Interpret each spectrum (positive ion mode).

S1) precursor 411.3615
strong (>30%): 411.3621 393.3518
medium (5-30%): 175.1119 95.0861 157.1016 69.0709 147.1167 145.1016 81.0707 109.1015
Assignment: The ion is C29H47O+. RT = 439 s.
Peak assignments: 69.0709 C5H9+; 81.0707 C6H9+; 95.0861 C7H11+; 109.1015 C8H13+; 145.1016 C11H13+; 147.1167 C11H15+; 157.1016 C12H13+; 175.1119 C12H15O+; 393.3518 C29H45+ (loss of H2O); 411.3621 precursor

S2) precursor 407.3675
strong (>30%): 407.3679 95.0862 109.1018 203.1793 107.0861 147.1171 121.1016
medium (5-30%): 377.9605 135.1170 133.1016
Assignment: The ion is C30H47+. RT = 450 s.
Peak assignments: 95.0862 C7H11+; 107.0861 C8H11+; 109.1018 C8H13+; 133.1016 C10H13+; 135.1170 C10H15+; 147.1171 C11H15+; 203.1793 C15H23+; 407.3679 precursor

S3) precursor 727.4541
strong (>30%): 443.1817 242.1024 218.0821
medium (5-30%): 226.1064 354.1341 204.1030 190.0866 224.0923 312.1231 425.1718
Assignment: Not annotated. RT = 448 s

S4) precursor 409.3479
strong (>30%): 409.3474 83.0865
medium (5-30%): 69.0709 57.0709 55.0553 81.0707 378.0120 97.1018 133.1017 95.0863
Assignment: The ion is C29H45O+. RT = 466 s.
Peak assignments: 55.0553 C4H7+; 57.0709 C4H9+; 69.0709 C5H9+; 81.0707 C6H9+; 83.0865 C6H11+; 95.0863 C7H11+; 97.1018 C7H13+; 133.1017 C10H13+; 409.3474 precursor

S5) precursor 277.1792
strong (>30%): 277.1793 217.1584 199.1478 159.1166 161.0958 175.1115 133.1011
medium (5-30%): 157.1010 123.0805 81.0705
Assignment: The ion is C17H25O3+. RT = 437 s.
Peak assignments: 81.0705 C6H9+; 123.0805 C8H11O+; 133.1011 C10H13+; 157.1010 C12H13+; 159.1166 C12H15+; 161.0958 C11H13O+; 175.1115 C12H15O+; 199.1478 C15H19+ (loss of C2H6O3); 217.1584 C15H21O+ (loss of C2H4O2); 277.1793 precursor

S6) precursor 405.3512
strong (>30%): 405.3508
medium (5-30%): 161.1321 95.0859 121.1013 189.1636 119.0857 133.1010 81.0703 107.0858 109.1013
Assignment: The ion is C30H45+. Possibly formed in the source. RT = 437 s.
Peak assignments: 81.0703 C6H9+; 95.0859 C7H11+; 107.0858 C8H11+; 109.1013 C8H13+; 119.0857 C9H11+; 133.1010 C10H13+; 161.1321 C12H17+; 189.1636 C14H21+; 405.3508 precursor

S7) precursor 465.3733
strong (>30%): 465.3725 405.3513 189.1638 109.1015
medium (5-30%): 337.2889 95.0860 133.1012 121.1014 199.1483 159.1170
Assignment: The ion is C32H49O2+. RT = 436 s.
Peak assignments: 95.0860 C7H11+; 109.1015 C8H13+; 133.1012 C10H13+; 159.1170 C12H15+; 189.1638 C14H21+; 199.1483 C15H19+; 337.2889 C25H37+; 405.3513 C30H45+ (loss of C2H4O2); 465.3725 precursor

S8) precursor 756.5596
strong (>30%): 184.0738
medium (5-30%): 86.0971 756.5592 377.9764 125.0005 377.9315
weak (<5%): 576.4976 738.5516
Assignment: [M+H]+ of PC 34:3, C42H78NO8P. RT = 432 s.
Peak assignments: 86.0971 C5H12N+; 125.0005 C2H6O4P+; 184.0738 C5H15NO4P+; 756.5592 precursor

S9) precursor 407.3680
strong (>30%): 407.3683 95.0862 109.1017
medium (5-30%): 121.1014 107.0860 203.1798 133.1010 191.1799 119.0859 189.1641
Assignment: The ion is C30H47+. RT = 447 s.
Peak assignments: 95.0862 C7H11+; 107.0860 C8H11+; 109.1017 C8H13+; 119.0859 C9H11+; 133.1010 C10H13+; 189.1641 C14H21+; 191.1799 C14H23+; 203.1798 C15H23+; 407.3683 precursor

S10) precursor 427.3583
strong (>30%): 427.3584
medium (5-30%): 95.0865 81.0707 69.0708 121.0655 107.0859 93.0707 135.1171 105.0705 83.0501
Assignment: Likely formula C29H46O2 ([M+H]+, ion C29H47O2+). RT = 456 s.
Peak assignments: 69.0708 C5H9+; 81.0707 C6H9+; 83.0501 C5H7O+; 93.0707 C7H9+; 95.0865 C7H11+; 105.0705 C8H9+; 107.0859 C8H11+; 121.0655 C8H9O+; 135.1171 C10H15+; 427.3584 precursor
Possible structures for C29H46O2 [M+H]+ (probability): Stigmast-4-ene-3,6-dione, CCC(CCC(C)C1CCC2C3CC(=O)C4=CC(=O)CCC4(C)C3CCC12C)C(C)C, p=18%; Stigmast-5-ene-3,7-dione, CCC(CCC(C)C1CCC2C3C(=O)C=C4CC(=O)CCC4(C)C3CCC12C)C(C)C, p=6%; Cholesta-3,5-dien-3-ol acetate, CC(=O)OC1=CC2=CCC3C(CCC4(C)C(C(C)CCCC(C)C)CCC34)C2(C)CC1, p=5%; CCC(CCC(C)C1CCC2(C)C1CCC1C2CC(=O)C2=CC(=O)CCC21C)C(C)C, p=3%; other, p=68%

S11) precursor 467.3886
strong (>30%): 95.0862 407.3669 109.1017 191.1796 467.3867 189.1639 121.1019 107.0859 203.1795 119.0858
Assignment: The ion is C32H51O2+. RT = 446 s.
Peak assignments: 95.0862 C7H11+; 107.0859 C8H11+; 109.1017 C8H13+; 119.0858 C9H11+; 189.1639 C14H21+; 191.1796 C14H23+; 203.1795 C15H23+; 407.3669 C30H47+ (loss of C2H4O2); 467.3867 precursor

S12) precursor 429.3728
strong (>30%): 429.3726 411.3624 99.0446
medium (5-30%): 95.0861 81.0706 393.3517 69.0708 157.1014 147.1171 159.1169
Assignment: Likely formula C29H48O2 ([M+H]+, ion C29H49O2+). RT = 440 s.
Peak assignments: 69.0708 C5H9+; 81.0706 C6H9+; 95.0861 C7H11+; 99.0446 C5H7O2+; 147.1171 C11H15+; 157.1014 C12H13+; 159.1169 C12H15+; 393.3517 C29H45+ (loss of 2 H2O); 411.3624 C29H47O+ (loss of H2O); 429.3726 precursor
Possible structures for C29H48O2 [M+H]+ (probability): Stigmastane-3,6-dione, CCC(CCC(C)C1CCC2C3CC(=O)C4CC(=O)CCC4(C)C3CCC12C)C(C)C, p=17%; CCC(CCC(C)C1CCC2C3C(=O)C=C4CC(O)CCC4(C)C3CCC12C)C(C)C, p=6%; other, p=77%

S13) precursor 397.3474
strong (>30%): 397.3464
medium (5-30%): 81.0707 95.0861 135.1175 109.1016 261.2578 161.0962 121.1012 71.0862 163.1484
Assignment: Likely formula C28H44O ([M+H]+, ion C28H45O+). Class: Steroids and steroid derivatives. RT = 463 s.
Peak assignments: 71.0862 C5H11+; 81.0707 C6H9+; 95.0861 C7H11+; 109.1016 C8H13+; 135.1175 C10H15+; 161.0962 C11H13O+; 163.1484 C12H19+; 261.2578 C19H33+; 397.3464 precursor

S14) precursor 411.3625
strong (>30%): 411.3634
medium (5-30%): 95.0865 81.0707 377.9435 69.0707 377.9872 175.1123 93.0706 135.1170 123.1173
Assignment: The ion is C29H47O+. Class: Steroids and steroid derivatives. RT = 443 s.
Peak assignments: 69.0707 C5H9+; 81.0707 C6H9+; 93.0706 C7H9+; 95.0865 C7H11+; 123.1173 C9H15+; 135.1170 C10H15+; 175.1123 C12H15O+; 411.3634 precursor
Possible structures for C29H46O [M+H]+ (probability): Stigmasta-3,5-dien-7-one, CCC(CCC(C)C1CCC2C3C(=O)C=C4C=CCCC4(C)C3CCC12C)C(C)C, p=13%; Stigmasta-4,6-dien-3-one, CCC(CCC(C)C1CCC2C3C=CC4=CC(=O)CCC4(C)C3CCC12C)C(C)C, p=11%; CCC(CCC(C)C1CCC2C3CC(=O)C4=CC=CCC4(C)C3CCC12C)C(C)C, p=4%; other, p=72%

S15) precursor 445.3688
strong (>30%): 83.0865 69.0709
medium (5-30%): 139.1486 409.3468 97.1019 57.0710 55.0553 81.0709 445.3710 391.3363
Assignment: Likely formula C29H48O3 ([M+H]+, ion C29H49O3+). RT = 432 s.
Peak assignments: 55.0553 C4H7+; 57.0710 C4H9+; 69.0709 C5H9+; 81.0709 C6H9+; 83.0865 C6H11+; 97.1019 C7H13+; 139.1486 C10H19+; 391.3363 C29H43+ (loss of 3 H2O); 409.3468 C29H45O+ (loss of 2 H2O); 445.3710 precursor
Possible structures for C29H48O3 [M+H]+ (probability): CCC(C=CC(C)C1CCC2C3CC(=O)C4CC(O)C(O)CC4(C)C3CCC12C)C(C)C, p=18%; CCC(C=CC(C)C1CCC2C3CC(=O)C4(O)CC(O)CCC4(C)C3CCC12C)C(C)C (in silico), p=3%; other, p=79%

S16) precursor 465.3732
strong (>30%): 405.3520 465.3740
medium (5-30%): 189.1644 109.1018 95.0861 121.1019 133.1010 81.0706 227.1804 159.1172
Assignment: The ion is C32H49O2+. RT = 433 s.
Peak assignments: 81.0706 C6H9+; 95.0861 C7H11+; 109.1018 C8H13+; 133.1010 C10H13+; 159.1172 C12H15+; 189.1644 C14H21+; 227.1804 C17H23+; 405.3520 C30H45+ (loss of C2H4O2); 465.3740 precursor

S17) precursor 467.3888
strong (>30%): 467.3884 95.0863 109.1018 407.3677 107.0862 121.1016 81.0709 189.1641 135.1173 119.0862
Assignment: The ion is C32H51O2+. Class: Prenol lipids. RT = 450 s.
Peak assignments: 81.0709 C6H9+; 95.0863 C7H11+; 107.0862 C8H11+; 109.1018 C8H13+; 119.0862 C9H11+; 135.1173 C10H15+; 189.1641 C14H21+; 407.3677 C30H47+ (loss of C2H4O2); 467.3884 precursor

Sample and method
Sample origin: Tabernaemontana coffeoides
Instrument: Q Exactive
Material: leaves
Extract: ethyl acetate (100%)
Method: Q Exactive, reverse phase C18, ESI positive
Dataset: sdiv ecometabolomics toydataset
Keywords: ecometabolomics
